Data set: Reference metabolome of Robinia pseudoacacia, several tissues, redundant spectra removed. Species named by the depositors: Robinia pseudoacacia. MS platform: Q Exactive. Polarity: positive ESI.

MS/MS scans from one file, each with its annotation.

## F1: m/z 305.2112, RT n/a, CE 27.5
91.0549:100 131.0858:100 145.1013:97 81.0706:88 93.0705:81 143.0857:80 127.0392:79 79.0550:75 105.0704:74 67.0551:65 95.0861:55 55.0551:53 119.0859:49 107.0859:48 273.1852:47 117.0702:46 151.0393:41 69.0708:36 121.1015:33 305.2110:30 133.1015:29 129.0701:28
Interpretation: Composition C19H29O3+; not identified further.
Fragment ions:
- 55.0551 C4H7+
- 67.0551 C5H7+
- 69.0708 C5H9+
- 79.0550 C6H7+
- 81.0706 C6H9+
- 91.0549 C7H7+
- 93.0705 C7H9+
- 95.0861 C7H11+
- 105.0704 C8H9+
- 107.0859 C8H11+
- 117.0702 C9H9+
- 119.0859 C9H11+
- 121.1015 C9H13+
- 127.0392 C6H7O3+
- 129.0701 C10H9+
- 131.0858 C10H11+
- 133.1015 C10H13+
- 143.0857 C11H11+
- 145.1013 C11H13+
- 151.0393 C8H7O3+
- 273.1852 C18H25O2+ (loss of CH4O)
- 305.2110 C19H29O3+ precursor

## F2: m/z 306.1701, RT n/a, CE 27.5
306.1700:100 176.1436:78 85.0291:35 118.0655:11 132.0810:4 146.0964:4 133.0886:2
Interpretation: Composition C17H24NO4+; not identified further.
Fragment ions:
- 85.0291 C4H5O2+
- 118.0655 C8H8N+
- 132.0810 C9H10N+
- 146.0964 C10H12N+
- 176.1436 C12H18N+
- 306.1700 C17H24NO4+ precursor

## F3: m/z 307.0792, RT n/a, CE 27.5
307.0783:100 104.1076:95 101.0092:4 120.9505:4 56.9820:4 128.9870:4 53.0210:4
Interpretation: Not annotated.

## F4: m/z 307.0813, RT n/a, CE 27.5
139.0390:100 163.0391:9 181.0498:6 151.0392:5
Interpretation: [M+H]+, C15H14O7, Oc1cc(O)c2c(c1)OC(c1cc(O)c(O)c(O)c1)C(O)C2, Epigallocatechin [level 2].
Fragment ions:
- 139.0390 C7H7O3+
- 151.0392 C8H7O3+
- 163.0391 C9H7O3+
- 181.0498 C9H9O4+ from *C1Oc2cc(O)cc(O)c2CC1O

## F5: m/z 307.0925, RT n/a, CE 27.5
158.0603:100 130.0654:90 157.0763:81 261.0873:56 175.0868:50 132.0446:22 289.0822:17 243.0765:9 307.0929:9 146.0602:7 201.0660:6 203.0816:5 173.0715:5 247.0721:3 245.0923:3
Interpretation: Ion C14H15N2O6+, likely [M+H]+ of C14H14N2O6; structure open.
Fragment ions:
- 130.0654 C9H8N+
- 132.0446 C8H6NO+
- 146.0602 C9H8NO+
- 157.0763 C10H9N2+
- 158.0603 C10H8NO+
- 173.0715 C10H9N2O+
- 175.0868 C10H11N2O+
- 201.0660 C11H9N2O2+
- 203.0816 C11H11N2O2+
- 243.0765 C13H11N2O3+ (loss of CH2O2 + H2O)
- 261.0873 C13H13N2O4+ (loss of CH2O2)
- 289.0822 C14H13N2O5+ (loss of H2O)
- 307.0929 C14H15N2O6+ precursor

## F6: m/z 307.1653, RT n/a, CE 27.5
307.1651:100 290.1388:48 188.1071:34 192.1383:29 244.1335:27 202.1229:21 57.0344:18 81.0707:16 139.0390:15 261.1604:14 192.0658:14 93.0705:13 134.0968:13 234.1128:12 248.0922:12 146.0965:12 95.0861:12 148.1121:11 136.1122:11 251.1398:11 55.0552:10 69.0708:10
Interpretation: Composition C16H23N2O4+; not identified further.
Fragment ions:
- 55.0552 C4H7+
- 57.0344 C3H5O+
- 69.0708 C5H9+
- 81.0707 C6H9+
- 93.0705 C7H9+
- 95.0861 C7H11+
- 134.0968 C9H12N+
- 136.1122 C9H14N+
- 139.0390 C7H7O3+
- 146.0965 C10H12N+
- 148.1121 C10H14N+
- 188.1071 C12H14NO+
- 192.0658 C10H10NO3+
- 192.1383 C12H18NO+
- 202.1229 C13H16NO+
- 234.1128 C13H16NO3+ (loss of C3H7NO)
- 244.1335 C15H18NO2+ (loss of CH5NO2)
- 248.0922 C13H14NO4+ (loss of C3H9N)
- 251.1398 C13H19N2O3+ (loss of C3H4O)
- 261.1604 C15H21N2O2+ (loss of CH2O2)
- 290.1388 C16H20NO4+ (loss of NH3)
- 307.1651 C16H23N2O4+ precursor

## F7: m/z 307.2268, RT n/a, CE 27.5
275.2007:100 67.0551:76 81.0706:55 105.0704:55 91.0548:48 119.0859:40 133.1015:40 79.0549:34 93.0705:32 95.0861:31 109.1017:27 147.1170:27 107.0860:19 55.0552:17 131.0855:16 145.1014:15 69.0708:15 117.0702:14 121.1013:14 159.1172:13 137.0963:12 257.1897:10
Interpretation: Composition C19H31O3+; not identified further.
Fragment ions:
- 55.0552 C4H7+
- 67.0551 C5H7+
- 69.0708 C5H9+
- 79.0549 C6H7+
- 81.0706 C6H9+
- 91.0548 C7H7+
- 93.0705 C7H9+
- 95.0861 C7H11+
- 105.0704 C8H9+
- 107.0860 C8H11+
- 109.1017 C8H13+
- 117.0702 C9H9+
- 119.0859 C9H11+
- 121.1013 C9H13+
- 131.0855 C10H11+
- 133.1015 C10H13+
- 137.0963 C9H13O+
- 145.1014 C11H13+
- 147.1170 C11H15+
- 159.1172 C12H15+
- 257.1897 C18H25O+ (loss of CH6O2)
- 275.2007 C18H27O2+ (loss of CH4O)
Ranked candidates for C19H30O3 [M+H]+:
- 0.10 CCC=CCC1C(=O)C=CC1CCCCCCCC(=O)OC
- 0.90 none of these

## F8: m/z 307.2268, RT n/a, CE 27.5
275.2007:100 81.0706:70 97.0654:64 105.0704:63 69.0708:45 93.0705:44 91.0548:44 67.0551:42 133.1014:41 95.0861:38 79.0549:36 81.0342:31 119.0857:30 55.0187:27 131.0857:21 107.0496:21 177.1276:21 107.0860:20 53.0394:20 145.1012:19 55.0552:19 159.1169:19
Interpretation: Composition C19H31O3+; not identified further.
Fragment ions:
- 53.0394 C4H5+
- 55.0187 C3H3O+
- 55.0552 C4H7+
- 67.0551 C5H7+
- 69.0708 C5H9+
- 79.0549 C6H7+
- 81.0342 C5H5O+
- 81.0706 C6H9+
- 91.0548 C7H7+
- 93.0705 C7H9+
- 95.0861 C7H11+
- 97.0654 C6H9O+
- 105.0704 C8H9+
- 107.0496 C7H7O+
- 107.0860 C8H11+
- 119.0857 C9H11+
- 131.0857 C10H11+
- 133.1014 C10H13+
- 145.1012 C11H13+
- 159.1169 C12H15+
- 177.1276 C12H17O+
- 275.2007 C18H27O2+ (loss of CH4O)
Ranked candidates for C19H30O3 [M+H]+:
- 0.10 CCC=CCC1C(=O)C=CC1CCCCCCCC(=O)OC
- 0.90 none of these
